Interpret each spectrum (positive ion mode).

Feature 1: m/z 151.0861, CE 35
[151.086, 100] "C8H11N2O+ precursor",[95.060, 13] "C5H7N2+ loss of C3H4O",[123.055, 8] "C6H7N2O+ loss of C2H4",[123.091, 7] "C7H11N2+ loss of CO",[133.075, 7] "C8H9N2+ loss of H2O",[68.049, 5] "C4H6N+ loss of C4H5NO",[83.060, 3] "C4H7N2+ loss of C4H4O",[56.049, 3] "C3H6N+ loss of C5H5NO",[106.065, 2] "C7H8N+ loss of CH3NO",[89.059, 1],[65.038, 1] "C5H5+ loss of C3H6N2O",[118.052, 1] "C7H6N2+•",[134.824, 1],[78.909, 1]
ID: Ion C8H11N2O+, likely [M+H]+ of C8H10N2O; structure open. Estimated probability 0.84. Eluted at 6.8 min.
Candidates for C8H10N2O [M+H]+, with the chance of each: 7,8-Dihydro-3-methylpyrrolo[1,2-a]pyrimidin-2(6H)-one, Cc1cn2c(nc1=O)CCC2 0.13; something else 0.87

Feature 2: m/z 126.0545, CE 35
[126.054, 100] "C6H8NO2+ precursor",[55.054, 11] "C4H7+ loss of C2HNO2",[53.038, 9] "C4H5+ loss of C2H3NO2",[81.033, 8] "C5H5O+ loss of CH3NO",[71.012, 7] "C3H3O2+ loss of C3H5N",[56.049, 7] "C3H6N+ loss of C3H2O2",[84.044, 6] "C4H6NO+ loss of C2H2O",[67.054, 6] "C5H7+ loss of CHNO2",[81.069, 5],[84.080, 5],[80.049, 5] "C5H6N+ loss of CH2O2",[54.034, 5] "C3H4N+ loss of C3H4O2",[84.959, 5],[70.065, 5] "C4H8N+ loss of C2O2"
ID: Ion C6H8NO2+, likely [M+H]+ of C6H7NO2; structure open. Estimated probability 0.96. Eluted at 6.8 min.

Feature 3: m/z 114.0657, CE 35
[60.055, 100],[114.066, 59] "C4H8N3O+ precursor",[55.018, 32] "C3H3O+ loss of CH5N3",[72.044, 7] "C3H6NO+ loss of CH2N2",[71.105, 4]
ID: Ion C4H8N3O+, likely [M+H]+ of C4H7N3O; structure open. Estimated probability 0.99. Eluted at 6.9 min.
Candidates for C4H7N3O [M+H]+, with the chance of each: N-(diaminomethylidene)prop-2-enamide, C=CC(=O)N=C(N)N 0.25; something else 0.75

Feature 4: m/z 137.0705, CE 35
[137.070, 100] "C7H9N2O+ precursor",[81.044, 13] "C4H5N2+ loss of C3H4O",[109.039, 11] "C5H5N2O+ loss of C2H4",[119.060, 7] "C7H7N2+ loss of H2O",[109.075, 6] "C6H9N2+ loss of CO",[69.044, 5] "C3H5N2+ loss of C4H4O",[92.049, 4] "C6H6N+ loss of CH3NO",[54.033, 2] "C3H4N+ loss of C4H5NO",[110.060, 2] "C6H8NO+ loss of HCN",[80.049, 2] "C5H6N+ loss of C2H3NO",[68.049, 2] "C4H6N+ loss of C3H3NO",[96.044, 2] "C5H6NO+ loss of C2H3N",[65.038, 2] "C5H5+ loss of C2H4N2O",[127.050, 1]
ID: Ion formula C7H9N2O+; adduct and structure open. Estimated probability 1.00. Eluted at 6.9 min.

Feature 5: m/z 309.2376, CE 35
[160.133, 100] "C8H18NO2+",[84.080, 12] "C5H10N+",[142.122, 9] "C8H16NO+",[102.091, 8] "C5H12NO+",[59.049, 7] "C3H7O+",[98.096, 3],[293.908, 2],[293.028, 2],[115.864, 2],[120.850, 2],[284.015, 2],[224.936, 2],[282.016, 2],[82.080, 2]
ID: Ion C14H33N2O5+, likely [M+H]+ of C14H32N2O5; structure open. Estimated probability 0.96. Eluted at 6.9 min.
Candidates for C14H32N2O5 [M+H]+, with the chance of each: CC(O)CN(CC[N+]([O-])(CC(C)O)CC(C)O)CC(C)O (in silico) 0.12; CC(O)CN(CCN(CC(C)O)CC(O)CO)CC(C)O (in silico) 0.06; something else 0.82

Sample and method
Species: Homo sapiens
Acquired on: Obitrap ID-X Tribrid
Clinical group: deceased body donor
Decomposition stage: Skeletonised
Time: 834 days post-mortem
Material: tibial bone
Method: HILIC, positive ESI, metabolomics
Title: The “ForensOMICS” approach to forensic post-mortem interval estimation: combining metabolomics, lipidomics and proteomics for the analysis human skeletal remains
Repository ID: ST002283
